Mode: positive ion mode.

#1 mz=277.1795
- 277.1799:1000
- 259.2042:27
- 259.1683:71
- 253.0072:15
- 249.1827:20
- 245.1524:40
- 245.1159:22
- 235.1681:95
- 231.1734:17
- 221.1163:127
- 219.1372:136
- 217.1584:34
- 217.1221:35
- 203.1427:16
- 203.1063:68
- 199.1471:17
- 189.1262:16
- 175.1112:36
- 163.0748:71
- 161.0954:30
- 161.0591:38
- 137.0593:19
Ion formula C17H25O3+; adduct and structure open. Confidence 1.00. It comes off at 567 s.
Fragment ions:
  137.0593 C8H9O2+ (C9H16O lost)
  161.0591 C10H9O2+ (C7H16O lost)
  161.0954 C11H13O+ (C6H12O2 lost)
  163.0748 C10H11O2+ (C7H14O lost)
  175.1112 C12H15O+ (C5H10O2 lost)
  189.1262 C13H17O+ (C4H8O2 lost)
  199.1471 C15H19+ (C2H6O3 lost)
  203.1063 C13H15O2+ (C4H10O lost)
  203.1427 C14H19O+ (C3H6O2 lost)
  217.1221 C14H17O2+ (C3H8O lost)
  217.1584 C15H21O+ (C2H4O2 lost)
  219.1372 C14H19O2+ (C3H6O lost)
  221.1163 C13H17O3+ (C4H8 lost)
  231.1734 C16H23O+ (CH2O2 lost)
  235.1681 C15H23O2+ (C2H2O lost)
  245.1524 C16H21O2+ (CH4O lost)
  259.1683 C17H23O2+ (H2O lost)
  277.1799 precursor

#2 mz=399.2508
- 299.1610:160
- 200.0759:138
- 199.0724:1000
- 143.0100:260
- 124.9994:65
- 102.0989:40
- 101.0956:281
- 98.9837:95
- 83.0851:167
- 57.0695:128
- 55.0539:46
[M+H]+ of Tri(butoxyethyl)phosphate (C18H39O7P); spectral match. CCCCOCCOP(=O)(OCCOCCCC)OCCOCCCC. Compound class: Organic acids and derivatives > Organic phosphoric acids and derivatives. It comes off at 573 s.
Fragment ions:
  57.0695 C4H9+
  83.0851 C6H11+
  98.9837 H4O4P+
  101.0956 C6H13O+
  124.9994 C2H6O4P+
  143.0100 C2H8O5P+
  199.0724 C6H16O5P+
  299.1610 C12H28O6P+ (C6H12O lost)

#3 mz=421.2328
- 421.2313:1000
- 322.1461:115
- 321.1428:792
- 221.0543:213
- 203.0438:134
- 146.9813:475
Likely formula C18H39O7P ([M+Na]+, ion C18H39NaO7P+). Class: Organic phosphoric acids and derivatives. Confidence 1.00. It comes off at 573 s.
Fragment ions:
  146.9813 C2H5NaO4P+
  203.0438 C6H13NaO4P+
  221.0543 C6H15NaO5P+
  321.1428 C12H27NaO6P+ (C6H12O lost)
  421.2313 precursor
Candidates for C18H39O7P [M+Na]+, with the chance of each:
  17% Tri(butoxyethyl)phosphate, CCCCOCCOP(=O)(OCCOCCCC)OCCOCCCC
  83% something else

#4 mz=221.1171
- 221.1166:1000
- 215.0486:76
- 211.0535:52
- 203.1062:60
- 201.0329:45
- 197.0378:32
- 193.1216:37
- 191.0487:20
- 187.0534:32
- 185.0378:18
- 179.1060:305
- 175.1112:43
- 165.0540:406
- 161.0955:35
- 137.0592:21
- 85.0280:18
Ion formula C13H17O3+; adduct and structure open. Confidence 1.00. It comes off at 577 s.
Fragment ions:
  85.0280 C4H5O2+ (C9H12O lost)
  137.0592 C8H9O2+ (C5H8O lost)
  161.0955 C11H13O+ (C2H4O2 lost)
  165.0540 C9H9O3+ (C4H8 lost)
  175.1112 C12H15O+ (CH2O2 lost)
  179.1060 C11H15O2+ (C2H2O lost)
  193.1216 C12H17O2+ (CO lost)
  203.1062 C13H15O2+ (H2O lost)
  221.1166 precursor

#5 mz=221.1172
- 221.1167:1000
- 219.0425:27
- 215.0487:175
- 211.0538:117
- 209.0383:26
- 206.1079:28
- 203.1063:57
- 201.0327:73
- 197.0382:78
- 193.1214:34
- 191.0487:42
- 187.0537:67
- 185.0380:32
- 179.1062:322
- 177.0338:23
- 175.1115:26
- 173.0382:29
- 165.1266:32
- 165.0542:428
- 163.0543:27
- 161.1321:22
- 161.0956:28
Ion formula C13H17O3+; adduct and structure open. Confidence 1.00. It comes off at 579 s.
Fragment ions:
  161.0956 C11H13O+ (C2H4O2 lost)
  165.0542 C9H9O3+ (C4H8 lost)
  165.1266 C11H17O+ (C2O2 lost)
  175.1115 C12H15O+ (CH2O2 lost)
  179.1062 C11H15O2+ (C2H2O lost)
  193.1214 C12H17O2+ (CO lost)
  203.1063 C13H15O2+ (H2O lost)
  221.1167 precursor

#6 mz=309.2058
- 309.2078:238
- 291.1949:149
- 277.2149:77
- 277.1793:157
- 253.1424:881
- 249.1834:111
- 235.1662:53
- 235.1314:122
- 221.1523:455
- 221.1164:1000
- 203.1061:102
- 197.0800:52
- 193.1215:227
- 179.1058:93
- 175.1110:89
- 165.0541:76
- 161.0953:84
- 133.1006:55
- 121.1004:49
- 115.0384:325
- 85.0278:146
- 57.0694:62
Ion formula C18H29O4+; adduct and structure open. Confidence 1.00. It comes off at 582 s.
Fragment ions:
  57.0694 C4H9+
  85.0278 C4H5O2+
  115.0384 C5H7O3+ (C13H22O lost)
  121.1004 C9H13+ (C9H16O4 lost)
  133.1006 C10H13+ (C8H16O4 lost)
  161.0953 C11H13O+ (C7H16O3 lost)
  165.0541 C9H9O3+ (C9H20O lost)
  175.1110 C12H15O+ (C6H14O3 lost)
  179.1058 C11H15O2+ (C7H14O2 lost)
  193.1215 C12H17O2+ (C6H12O2 lost)
  197.0800 C10H13O4+ (C8H16 lost)
  221.1164 C13H17O3+ (C5H12O lost)
  221.1523 C14H21O2+ (C4H8O2 lost)
  235.1314 C14H19O3+ (C4H10O lost)
  249.1834 C16H25O2+ (C2H4O2 lost)
  253.1424 C14H21O4+ (C4H8 lost)
  277.1793 C17H25O3+ (CH4O lost)
  291.1949 C18H27O3+ (H2O lost)
  309.2078 precursor

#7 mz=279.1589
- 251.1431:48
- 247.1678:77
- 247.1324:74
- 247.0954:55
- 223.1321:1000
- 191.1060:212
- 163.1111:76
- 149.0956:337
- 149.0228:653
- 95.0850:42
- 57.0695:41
Likely formula C16H22O4 ([M+H]+, ion C16H23O4+). Confidence 1.00. It comes off at 582 s.
Fragment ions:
  57.0695 C4H9+
  95.0850 C7H11+ (C9H12O4 lost)
  149.0228 C8H5O3+ (C8H18O lost)
  149.0956 C10H13O+ (C6H10O3 lost)
  163.1111 C11H15O+ (C5H8O3 lost)
  191.1060 C12H15O2+ (C4H8O2 lost)
  223.1321 C13H19O3+ (C3H4O lost)
  247.1324 C15H19O3+ (CH4O lost)
Candidates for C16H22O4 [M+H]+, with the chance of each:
  16% Dibutyl phthalate, CCCCOC(=O)c1ccccc1C(=O)OCCCC
  6% Diisobutyl phthalate, CC(C)COC(=O)c1ccccc1C(=O)OCC(C)C
  78% something else

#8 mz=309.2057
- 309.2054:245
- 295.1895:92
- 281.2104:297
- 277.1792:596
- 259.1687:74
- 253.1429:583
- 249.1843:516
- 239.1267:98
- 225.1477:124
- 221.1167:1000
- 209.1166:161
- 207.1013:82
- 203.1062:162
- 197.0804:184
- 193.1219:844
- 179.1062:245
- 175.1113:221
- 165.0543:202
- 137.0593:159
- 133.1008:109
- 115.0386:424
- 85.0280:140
Ion formula C18H29O4+; adduct and structure open. Confidence 0.93. It comes off at 586 s.
Fragment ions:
  85.0280 C4H5O2+
  115.0386 C5H7O3+ (C13H22O lost)
  133.1008 C10H13+ (C8H16O4 lost)
  137.0593 C8H9O2+ (C10H20O2 lost)
  165.0543 C9H9O3+ (C9H20O lost)
  175.1113 C12H15O+ (C6H14O3 lost)
  179.1062 C11H15O2+ (C7H14O2 lost)
  193.1219 C12H17O2+ (C6H12O2 lost)
  197.0804 C10H13O4+ (C8H16 lost)
  207.1013 C12H15O3+ (C6H14O lost)
  209.1166 C12H17O3+ (C6H12O lost)
  221.1167 C13H17O3+ (C5H12O lost)
  225.1477 C13H21O3+ (C5H8O lost)
  239.1267 C13H19O4+ (C5H10 lost)
  249.1843 C16H25O2+ (C2H4O2 lost)
  253.1429 C14H21O4+ (C4H8 lost)
  259.1687 C17H23O2+ (CH6O2 lost)
  277.1792 C17H25O3+ (CH4O lost)
  281.2104 C17H29O3+ (CO lost)
  295.1895 C17H27O4+ (CH2 lost)
  309.2054 precursor

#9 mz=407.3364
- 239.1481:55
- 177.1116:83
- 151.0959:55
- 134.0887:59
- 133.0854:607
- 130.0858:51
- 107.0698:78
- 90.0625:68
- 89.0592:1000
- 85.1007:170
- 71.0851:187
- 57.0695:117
[M+H]+, C22H46O6, CCCCCCCCCCCCOCCOCCOCCOCCOCCO, Laureth-5 [level 2] Chain, branch and double-bond positions are not determined. Belongs to Organic oxygen compounds > Organooxygen compounds. It comes off at 609 s.
Fragment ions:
  57.0695 C4H9+
  71.0851 C5H11+
  85.1007 C6H13+
  151.0959 C6H15O4+
  239.1481 C10H23O6+ (C12H24 lost)

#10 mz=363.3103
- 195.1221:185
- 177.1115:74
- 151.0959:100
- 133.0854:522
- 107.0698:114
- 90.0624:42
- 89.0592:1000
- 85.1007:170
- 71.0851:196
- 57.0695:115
C20H42O5, seen as [M+H]+. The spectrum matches 3,6,9,12-Tetraoxatetracosan-1-ol, CCCCCCCCCCCCOCCOCCOCCOCCO (MSI level 2). The spectrum does not place double bonds or branches. It comes off at 610 s.
Fragment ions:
  57.0695 C4H9+
  71.0851 C5H11+
  85.1007 C6H13+
  107.0698 C4H11O3+
  151.0959 C6H15O4+
  195.1221 C8H19O5+ (C12H24 lost)

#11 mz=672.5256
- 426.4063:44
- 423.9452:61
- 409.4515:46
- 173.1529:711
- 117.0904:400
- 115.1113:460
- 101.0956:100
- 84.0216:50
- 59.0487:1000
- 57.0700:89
Likely formula C34H70O11 ([M+NH4]+, ion C34H74NO11+). Class: Organooxygen compounds. Confidence 0.95. It comes off at 616 s.
Fragment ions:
  57.0700 C4H9+
  59.0487 C3H7O+
  101.0956 C6H13O+
  115.1113 C7H15O+
  117.0904 C6H13O2+
  173.1529 C10H21O2+
Candidates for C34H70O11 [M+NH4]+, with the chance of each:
  20% CCCCOC(C)COC(C)COC(C)COC(C)COC(C)COC(C)COC(C)COC(C)COC(C)COC(C)CO
  18% CCCCOCC(C)OCC(C)OCC(C)OCC(C)OCC(C)OCC(C)OCC(C)OCC(C)OCC(C)OCC(C)O (in silico)
  62% something else

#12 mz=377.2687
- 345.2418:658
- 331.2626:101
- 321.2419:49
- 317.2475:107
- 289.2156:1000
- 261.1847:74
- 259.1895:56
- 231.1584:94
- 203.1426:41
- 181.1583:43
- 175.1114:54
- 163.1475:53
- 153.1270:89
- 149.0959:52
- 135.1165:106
Ion formula C23H37O4+; adduct and structure open. Confidence 0.99. It comes off at 656 s.
Fragment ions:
  135.1165 C10H15+
  149.0959 C10H13O+
  153.1270 C10H17O+
  163.1475 C12H19+
  175.1114 C12H15O+
  181.1583 C12H21O+ (C11H16O3 lost)
  203.1426 C14H19O+ (C9H18O3 lost)
  231.1584 C12H23O4+ (C11H14 lost)
  259.1895 C14H27O4+ (C9H10 lost)
  261.1847 C17H25O2+ (C6H12O2 lost)
  289.2156 C19H29O2+ (C4H8O2 lost)
  321.2419 C20H33O3+ (C3H4O lost)
  331.2626 C22H35O2+ (CH2O2 lost)
  345.2418 C22H33O3+ (CH4O lost)

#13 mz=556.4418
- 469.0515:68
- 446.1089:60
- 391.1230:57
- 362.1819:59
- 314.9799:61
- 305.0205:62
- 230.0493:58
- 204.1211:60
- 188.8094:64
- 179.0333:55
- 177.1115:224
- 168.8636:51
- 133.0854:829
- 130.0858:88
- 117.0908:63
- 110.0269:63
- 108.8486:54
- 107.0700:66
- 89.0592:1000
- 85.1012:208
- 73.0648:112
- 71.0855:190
Likely formula C28H58O9 ([M+NH4]+, ion C28H62NO9+). Class: Organooxygen compounds. Confidence 0.92. It comes off at 661 s.
Fragment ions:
  71.0855 C5H11+
  73.0648 C4H9O+
  85.1012 C6H13+
  89.0592 C4H9O2+
  107.0700 C4H11O3+
  117.0908 C6H13O2+
  133.0854 C6H13O3+
  177.1115 C8H17O4+
Candidates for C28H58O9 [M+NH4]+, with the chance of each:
  51% Octaethylene glycol monododecyl ether, CCCCCCCCCCCCOCCOCCOCCOCCOCCOCCOCCOCCO
  49% something else

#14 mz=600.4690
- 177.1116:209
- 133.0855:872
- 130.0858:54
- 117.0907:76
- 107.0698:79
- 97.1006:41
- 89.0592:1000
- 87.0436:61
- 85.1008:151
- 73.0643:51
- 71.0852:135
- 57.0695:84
Ion formula C30H66NO10+; adduct and structure open. Class: Organooxygen compounds. Confidence 1.00. It comes off at 667 s.
Fragment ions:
  57.0695 C4H9+
  71.0852 C5H11+
  73.0643 C4H9O+
  85.1008 C6H13+
  87.0436 C4H7O2+
  89.0592 C4H9O2+
  97.1006 C7H13+
  107.0698 C4H11O3+
  117.0907 C6H13O2+
  133.0855 C6H13O3+
  177.1116 C8H17O4+

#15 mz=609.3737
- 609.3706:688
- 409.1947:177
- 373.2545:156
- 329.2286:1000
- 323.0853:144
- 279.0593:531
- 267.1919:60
No confident match or formula. It comes off at 682 s.

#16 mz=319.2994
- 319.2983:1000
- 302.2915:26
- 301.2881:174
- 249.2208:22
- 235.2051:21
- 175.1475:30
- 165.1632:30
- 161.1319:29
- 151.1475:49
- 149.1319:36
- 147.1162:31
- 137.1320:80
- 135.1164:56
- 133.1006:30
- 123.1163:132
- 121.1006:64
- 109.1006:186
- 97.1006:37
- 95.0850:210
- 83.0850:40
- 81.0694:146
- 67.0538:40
Ion formula C22H39O+; adduct and structure open. Class: Fatty Acyls. Confidence 1.00. It comes off at 686 s.
Fragment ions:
  67.0538 C5H7+
  81.0694 C6H9+
  83.0850 C6H11+
  95.0850 C7H11+
  97.1006 C7H13+
  109.1006 C8H13+
  121.1006 C9H13+ (C13H26O lost)
  123.1163 C9H15+ (C13H24O lost)
  133.1006 C10H13+ (C12H26O lost)
  135.1164 C10H15+ (C12H24O lost)
  137.1320 C10H17+ (C12H22O lost)
  147.1162 C11H15+ (C11H24O lost)
  149.1319 C11H17+ (C11H22O lost)
  151.1475 C11H19+ (C11H20O lost)
  161.1319 C12H17+ (C10H22O lost)
  165.1632 C12H21+ (C10H18O lost)
  175.1475 C13H19+ (C9H20O lost)
  235.2051 C16H27O+ (C6H12 lost)
  249.2208 C17H29O+ (C5H10 lost)
  301.2881 C22H37+ (H2O lost)
  319.2983 precursor

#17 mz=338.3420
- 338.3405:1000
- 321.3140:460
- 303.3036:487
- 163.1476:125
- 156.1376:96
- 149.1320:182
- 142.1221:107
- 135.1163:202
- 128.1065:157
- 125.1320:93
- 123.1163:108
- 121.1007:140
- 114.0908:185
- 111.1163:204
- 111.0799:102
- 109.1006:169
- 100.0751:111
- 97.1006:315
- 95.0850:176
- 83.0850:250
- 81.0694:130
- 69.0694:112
FA 22:1 amide, C22H43NO, [M+H]+ (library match). Belongs to fatty acid amide. It comes off at 692 s.
Fragment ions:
  69.0694 C5H9+
  81.0694 C6H9+
  83.0850 C6H11+
  95.0850 C7H11+
  97.1006 C7H13+
  100.0751 C5H10NO+
  109.1006 C8H13+
  111.0799 C7H11O+
  111.1163 C8H15+
  114.0908 C6H12NO+
  121.1007 C9H13+
  123.1163 C9H15+
  125.1320 C9H17+
  128.1065 C7H14NO+
  135.1163 C10H15+
  142.1221 C8H16NO+ (C14H28 lost)
  149.1320 C11H17+ (C11H27NO lost)
  156.1376 C9H18NO+ (C13H26 lost)
  163.1476 C12H19+ (C10H25NO lost)
  303.3036 C22H39+ (H2O + NH3 lost)
  321.3140 C22H41O+ (NH3 lost)
  338.3405 precursor

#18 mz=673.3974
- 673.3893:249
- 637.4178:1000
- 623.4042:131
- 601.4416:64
Not annotated. It comes off at 723 s.

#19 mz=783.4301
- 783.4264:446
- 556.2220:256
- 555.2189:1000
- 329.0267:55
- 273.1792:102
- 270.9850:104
No annotation. It comes off at 740 s.

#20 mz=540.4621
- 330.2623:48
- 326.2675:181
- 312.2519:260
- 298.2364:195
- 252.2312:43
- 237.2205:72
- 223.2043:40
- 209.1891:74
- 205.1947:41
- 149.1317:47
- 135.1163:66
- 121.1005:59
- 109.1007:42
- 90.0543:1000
Ion formula C32H62NO5+; adduct and structure open. Class: Carboxylic acids and derivatives. Confidence 1.00. It comes off at 769 s.
Fragment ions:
  90.0543 C3H8NO2+
  109.1007 C8H13+
  121.1005 C9H13+
  135.1163 C10H15+
  149.1317 C11H17+
  205.1947 C15H25+
  209.1891 C14H25O+
  223.2043 C15H27O+
  237.2205 C16H29O+
  252.2312 C16H30NO+
  298.2364 C17H32NO3+
  312.2519 C18H34NO3+
  326.2675 C19H36NO3+
  330.2623 C18H36NO4+

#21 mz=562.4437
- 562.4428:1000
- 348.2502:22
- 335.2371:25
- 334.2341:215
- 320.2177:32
Likely formula C32H61NO5 ([M+Na]+, ion C32H61NNaO5+). Class: Carboxylic acids and derivatives. Confidence 0.99. It comes off at 776 s.
Fragment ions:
  320.2177 C17H31NNaO3+
  334.2341 C18H33NNaO3+
  348.2502 C19H35NNaO3+
  562.4428 precursor
Candidates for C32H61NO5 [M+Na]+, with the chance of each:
  14% 2-(8-tetradecanoyloxyhexadecanoylamino)acetic acid, CCCCCCCCCCCCCC(=O)OC(CCCCCCCC)CCCCCCC(=O)NCC(=O)O
  7% CC(C)CCCCCCCCCCC(=O)OC(CCCCCCCCCCC(C)C)CC(=O)NCC(=O)O
  6% CCCCCCCCCCCCCC(=O)OC(CCCCCCCCCCCCC)CC(=O)NCC(=O)O (in silico)
  73% something else

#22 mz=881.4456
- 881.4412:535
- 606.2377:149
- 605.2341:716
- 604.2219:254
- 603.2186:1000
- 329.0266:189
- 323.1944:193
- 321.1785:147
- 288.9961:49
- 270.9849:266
Unknown. It comes off at 782 s.

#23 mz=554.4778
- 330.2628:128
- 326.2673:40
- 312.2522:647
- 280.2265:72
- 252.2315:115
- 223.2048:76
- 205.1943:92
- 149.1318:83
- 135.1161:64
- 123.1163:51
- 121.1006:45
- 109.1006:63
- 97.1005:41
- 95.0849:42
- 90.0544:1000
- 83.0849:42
Ion formula C33H64NO5+; adduct and structure open. Class: Carboxylic acids and derivatives. Confidence 1.00. It comes off at 790 s.
Fragment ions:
  83.0849 C6H11+
  90.0544 C3H8NO2+
  95.0849 C7H11+
  97.1005 C7H13+
  109.1006 C8H13+
  121.1006 C9H13+
  123.1163 C9H15+
  135.1161 C10H15+
  149.1318 C11H17+
  205.1943 C15H25+
  223.2048 C15H27O+
  252.2315 C16H30NO+
  280.2265 C17H30NO2+
  312.2522 C18H34NO3+
  326.2673 C19H36NO3+
  330.2628 C18H36NO4+

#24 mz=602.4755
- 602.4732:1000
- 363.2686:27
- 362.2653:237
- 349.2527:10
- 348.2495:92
Likely formula C35H65NO5 ([M+Na]+, ion C35H65NNaO5+). Class: Carboxylic acids and derivatives. Confidence 0.98. It comes off at 810 s.
Fragment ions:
  348.2495 C19H35NNaO3+
  362.2653 C20H37NNaO3+
  602.4732 precursor
Candidates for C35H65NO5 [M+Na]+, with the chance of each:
  13% COC(=O)CNC(=O)CC(CCCCCCCCCCCC(C)C)OC(=O)CCC=CCCCCCCCC(C)C
  12% 2-[9-[(Z)-pentadec-9-enoyl]oxyoctadecanoylamino]acetic acid, CCCCCC=CCCCCCCCC(=O)OC(CCCCCCCCC)CCCCCCCC(=O)NCC(=O)O
  7% CC(C)CCCCCCCC=CCCC(=O)OC(CCCCCCCCCCCCC(C)C)CC(=O)NCC(=O)O (in silico)
  68% something else

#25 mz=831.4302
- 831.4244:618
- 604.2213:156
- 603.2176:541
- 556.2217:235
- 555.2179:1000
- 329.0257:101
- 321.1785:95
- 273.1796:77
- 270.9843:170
Unassigned. It comes off at 816 s.

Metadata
Source given for the study: environmental samples
Instrument: LTQ Orbitrap Elite
Material: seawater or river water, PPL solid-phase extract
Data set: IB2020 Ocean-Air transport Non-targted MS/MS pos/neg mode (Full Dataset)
